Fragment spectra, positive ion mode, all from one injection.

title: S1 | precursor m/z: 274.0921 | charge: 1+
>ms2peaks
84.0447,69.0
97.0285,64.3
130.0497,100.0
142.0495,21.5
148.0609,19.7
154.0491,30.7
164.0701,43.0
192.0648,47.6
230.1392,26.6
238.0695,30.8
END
Ion C11H16NO7+, likely [M+H]+ of C11H15NO7; structure open. Likely class: Carboxylic acids and derivatives. Retention time: 0.4 min.
Peak assignments: 84.0447: C4H6NO+; 97.0285: C5H5O2+; 130.0497: C5H8NO3+; 142.0495: C6H8NO3+; 148.0609: C5H10NO4+; 154.0491: C7H8NO3+; 164.0701: C9H10NO2+; 192.0648: C10H10NO3+ loss of CH6O4; 238.0695: C11H12NO5+ loss of 2 H2O
Chance of each structure for C11H17NO8 [M+H-H2O]+: O=C(O)C1CCC(=O)N1CC1(O)OCC(O)C(O)C1O, p=0.08; N-Fructosyl pyroglutamate, O=C(O)C1CCC(=O)N1CC1(O)OC(CO)C(O)C1O, p=0.07; not listed, p=0.85

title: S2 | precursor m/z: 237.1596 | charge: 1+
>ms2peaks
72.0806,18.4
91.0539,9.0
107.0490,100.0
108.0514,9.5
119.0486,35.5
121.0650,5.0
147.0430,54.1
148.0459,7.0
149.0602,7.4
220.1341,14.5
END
Composition C13H21N2O2+; not identified further. Retention time: 1.0 min.
Peak assignments: 72.0806: C4H10N+; 91.0539: C7H7+; 107.0490: C7H7O+; 119.0486: C8H7O+; 121.0650: C8H9O+; 149.0602: C9H9O2+ loss of C4H12N2
Chance of each structure for C13H20N2O2 [M+H]+: N-(4-aminobutyl)-3-(4-hydroxyphenyl)propanimidic acid, NCCCCNC(=O)CCc1ccc(O)cc1, p=0.17; not listed, p=0.83

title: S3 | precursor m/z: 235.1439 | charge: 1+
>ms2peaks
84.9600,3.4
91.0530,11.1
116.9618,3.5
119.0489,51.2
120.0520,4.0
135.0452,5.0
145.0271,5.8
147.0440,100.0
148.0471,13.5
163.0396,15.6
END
Composition C13H19N2O2+; not identified further. Another ion of the same compound would help confirm this. Retention time: 1.1 min.
Peak assignments: 119.0489: C8H7O+; 147.0440: C9H7O2+ loss of C4H12N2

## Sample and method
Source given for the study: food metagenome
Instrument: maXis
Material: food and beverage
Method: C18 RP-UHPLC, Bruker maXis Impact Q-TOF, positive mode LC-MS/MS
Extract: ethanol
Project: Global Foodomics dataset 3500
Accession: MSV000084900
